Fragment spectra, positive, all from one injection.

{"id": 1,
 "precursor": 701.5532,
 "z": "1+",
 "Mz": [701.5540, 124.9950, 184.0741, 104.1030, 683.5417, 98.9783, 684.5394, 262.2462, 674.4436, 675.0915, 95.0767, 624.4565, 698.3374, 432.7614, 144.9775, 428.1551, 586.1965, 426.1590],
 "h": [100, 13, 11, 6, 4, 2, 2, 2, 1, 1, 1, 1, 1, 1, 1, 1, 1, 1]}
Fragments are those of a sphingomyelin. Mass fits SM 34:2;O2, C39H77N2O6P, as [M+H]+. Sum composition; the individual chains are not resolved. Observed at 14.3 min.
Peak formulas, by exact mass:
- 701.5540: C39H78N2O6P+ precursor
- 683.5417: C39H76N2O5P+ (H2O lost)

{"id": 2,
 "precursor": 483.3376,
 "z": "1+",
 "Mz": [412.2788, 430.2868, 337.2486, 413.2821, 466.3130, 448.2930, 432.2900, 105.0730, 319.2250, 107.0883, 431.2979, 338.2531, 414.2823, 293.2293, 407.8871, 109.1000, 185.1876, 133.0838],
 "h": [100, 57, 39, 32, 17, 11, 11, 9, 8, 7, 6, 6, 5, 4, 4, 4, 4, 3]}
glycocholic acid, CC(CCC(=O)NCC(=O)O)C1CCC2C3C(O)CC4CC(O)CCC4(C)C3CC(O)C12C or a close isomer (C26H43NO6, [M+NH4]+). Likely class: Steroids and steroid derivatives. (p = 0.95). Observed at 10.1 min.
Peak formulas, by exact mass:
- 466.3130: C26H44NO6+ (NH3 lost)
Ranked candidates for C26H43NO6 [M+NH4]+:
- 34% glycocholic acid, CC(CCC(=O)NCC(=O)O)C1CCC2C3C(O)CC4CC(O)CCC4(C)C3CC(O)C12C
- 15% CC(CCC(=O)NCC(=O)O)C1CCC2C3(O)CCC4CC(O)CCC4(C)C3CC(O)C12C
- 13% glycohyocholic acid, CC(CCC(=O)NCC(=O)O)C1CCC2C3C(O)C(O)C4CC(O)CCC4(C)C3CCC12C
- 12% CC(CCC(=O)NCC(=O)O)C1CCC2C3CC(O)C4CC(O)CCC4(C)C3CC(O)C12C
- 26% none of these

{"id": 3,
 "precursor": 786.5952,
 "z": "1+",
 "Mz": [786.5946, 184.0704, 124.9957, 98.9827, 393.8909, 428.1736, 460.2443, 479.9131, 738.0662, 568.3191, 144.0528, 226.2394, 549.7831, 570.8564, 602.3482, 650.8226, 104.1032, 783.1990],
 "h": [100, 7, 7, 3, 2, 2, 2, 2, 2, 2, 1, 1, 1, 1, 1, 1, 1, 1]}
[M+H]+ of PC 36:2, C44H84NO8P (rule-based lipid annotation). Observed at 14.2 min.
Peak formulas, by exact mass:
- 786.5946: C44H85NO8P+ precursor
- 460.2443: C22H39NO7P+
- 98.9827: H4O4P+

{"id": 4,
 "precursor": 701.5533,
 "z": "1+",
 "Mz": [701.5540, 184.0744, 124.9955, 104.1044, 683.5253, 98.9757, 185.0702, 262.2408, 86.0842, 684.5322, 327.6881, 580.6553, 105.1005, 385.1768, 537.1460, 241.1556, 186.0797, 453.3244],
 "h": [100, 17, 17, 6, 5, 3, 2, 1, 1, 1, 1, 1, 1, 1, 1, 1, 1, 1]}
sphingomyelin; SM 34:2;O2; C39H77N2O6P; [M+H]+. Observed at 15.2 min.
Peak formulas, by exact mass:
- 701.5540: C39H78N2O6P+ precursor
- 684.5322: C39H75NO6P+ (NH3 lost)
- 105.1005: C4H13N2O+

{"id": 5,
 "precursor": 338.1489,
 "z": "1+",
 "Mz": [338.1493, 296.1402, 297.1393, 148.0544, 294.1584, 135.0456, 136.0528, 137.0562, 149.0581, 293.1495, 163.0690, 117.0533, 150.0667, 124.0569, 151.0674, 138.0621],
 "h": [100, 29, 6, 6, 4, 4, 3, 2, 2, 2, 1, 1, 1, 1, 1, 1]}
C16H21FN3O4+; most likely C16H20FN3O4 as [M+H]+. No structure assigned. Likely class: Oxazinanes. (p = 0.99). Observed at 5.8 min.
Peak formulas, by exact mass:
- 338.1493: C16H21FN3O4+ precursor
- 296.1402: C14H19FN3O3+ (C2H2O lost)
- 294.1584: C15H21FN3O2+ (CO2 lost)
- 293.1495: C15H21N2O4+ (CFN lost)
- 148.0544: C9H7FN+ (C7H14N2O4 lost)
- 137.0562: C3H9N2O4+
- 135.0456: C5H8FO3+
- 117.0533: C5H9O3+

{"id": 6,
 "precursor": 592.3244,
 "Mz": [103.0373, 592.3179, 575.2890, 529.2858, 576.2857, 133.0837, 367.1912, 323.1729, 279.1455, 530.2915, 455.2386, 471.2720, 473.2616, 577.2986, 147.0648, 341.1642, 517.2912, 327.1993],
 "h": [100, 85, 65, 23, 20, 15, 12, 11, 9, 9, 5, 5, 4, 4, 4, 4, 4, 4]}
No confident match or formula. Observed at 5.7 min.

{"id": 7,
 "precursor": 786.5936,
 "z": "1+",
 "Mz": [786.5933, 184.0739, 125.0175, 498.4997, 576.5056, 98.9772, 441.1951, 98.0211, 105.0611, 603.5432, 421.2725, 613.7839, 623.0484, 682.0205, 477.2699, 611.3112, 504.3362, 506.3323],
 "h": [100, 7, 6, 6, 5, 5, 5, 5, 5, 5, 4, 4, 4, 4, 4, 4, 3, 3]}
Lipid: PC 36:2 (C44H84NO8P, [M+H]+). Observed at 13.2 min.
Peak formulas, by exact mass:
- 786.5933: C44H85NO8P+ precursor
- 576.5056: C33H71NO4P+
- 498.4997: C35H64N+

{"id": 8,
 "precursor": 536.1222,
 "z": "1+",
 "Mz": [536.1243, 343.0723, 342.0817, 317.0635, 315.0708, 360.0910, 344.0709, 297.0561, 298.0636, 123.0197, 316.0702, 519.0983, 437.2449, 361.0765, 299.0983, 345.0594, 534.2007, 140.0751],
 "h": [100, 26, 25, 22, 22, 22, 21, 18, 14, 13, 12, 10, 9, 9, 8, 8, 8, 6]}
Level 4: C14H27N5O15P+. Observed at 4.3 min.
Peak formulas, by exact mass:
- 536.1243: C14H27N5O15P+ precursor
- 519.0983: C14H24N4O15P+ (NH3 lost)
- 360.0910: C8H19N5O9P+ (C6H8O6 lost)

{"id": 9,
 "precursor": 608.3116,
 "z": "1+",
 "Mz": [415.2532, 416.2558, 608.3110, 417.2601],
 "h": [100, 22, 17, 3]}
C24H50NO16+; most likely C24H46O16 as [M+NH4]+. No structure assigned. (p = 0.95). Observed at 4.2 min.
Peak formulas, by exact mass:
- 608.3110: C24H50NO16+ precursor
- 415.2532: C18H39O10+ (C6H11NO6 lost)
Ranked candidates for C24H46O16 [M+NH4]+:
- 19% O=C(O)C1OC(OCCOCCOCCOCCOCCOCCOCCOCCOCCO)C(O)C(O)C1O (in silico)
- 81% none of these

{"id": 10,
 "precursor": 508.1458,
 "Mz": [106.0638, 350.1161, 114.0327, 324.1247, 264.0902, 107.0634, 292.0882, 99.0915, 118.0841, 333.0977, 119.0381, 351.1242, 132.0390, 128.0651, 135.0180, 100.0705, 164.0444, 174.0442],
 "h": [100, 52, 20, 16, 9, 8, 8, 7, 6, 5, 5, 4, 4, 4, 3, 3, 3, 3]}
No confident match or formula. Observed at 12.2 min.

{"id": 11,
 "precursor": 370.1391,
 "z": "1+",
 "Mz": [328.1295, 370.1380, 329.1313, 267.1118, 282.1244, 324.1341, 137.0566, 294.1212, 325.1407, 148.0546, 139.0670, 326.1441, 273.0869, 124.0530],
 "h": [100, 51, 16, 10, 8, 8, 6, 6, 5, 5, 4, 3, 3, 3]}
C16H21FN3O6+; most likely C16H20FN3O6 as [M+H]+. No structure assigned. Likely class: Azolidines. (p = 0.96). Observed at 4.5 min.
Peak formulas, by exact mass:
- 370.1380: C16H21FN3O6+ precursor
- 328.1295: C14H19FN3O5+ (C2H2O lost)
- 325.1407: C15H21N2O6+ (CFN lost)
- 324.1341: C15H19FN3O4+ (CH2O2 lost)
- 267.1118: C13H16FN2O3+ (C3H5NO3 lost)
- 148.0546: C9H7FN+
- 137.0566: C3H9N2O4+
Ranked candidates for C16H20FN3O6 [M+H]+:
- 35% CC(=O)NCC1CN(c2ccc(NCCOCC(=O)O)c(F)c2)C(=O)O1
- 4% CC(=O)NCC1CN(c2ccc(N(CCO)CC(=O)O)c(F)c2)C(=O)O1
- 61% none of these

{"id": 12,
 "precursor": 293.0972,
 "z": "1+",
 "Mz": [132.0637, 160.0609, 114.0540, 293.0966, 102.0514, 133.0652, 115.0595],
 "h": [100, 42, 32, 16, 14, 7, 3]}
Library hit: EDTA; C10H16N2O8; [M+H]+; O=C(O)CN(CCN(CC(=O)O)CC(=O)O)CC(=O)O. Observed at 2.3 min.
Peak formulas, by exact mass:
- 293.0966: C10H17N2O8+ precursor
- 160.0609: C6H10NO4+ from *CCN(CC(=O)O)CC(=O)O
- 132.0637: C5H10NO3+ (C5H7NO5 lost)
- 114.0540: C5H8NO2+ (C5H9NO6 lost)

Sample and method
Organism or sample type: Homo sapiens
MS platform: micrOTOF-Q II
Material: blood
Extract: acetonitrile-methanol (1:1)
Clinical group: COVID-19 (SARS-CoV-2), hospitalized
Method: reverse phase C18, ESI positive, micrOTOF-Q II
Title: Randomized clinical trial for the treatment of moderate to severe cases of the disease caused by the new coronavirus-2019 with chloroquine and placebo versus chloroquine and colchicine
Tags: SARS-CoV-2, Covid-19, chloroquine, colchicine, CoronaMassKB
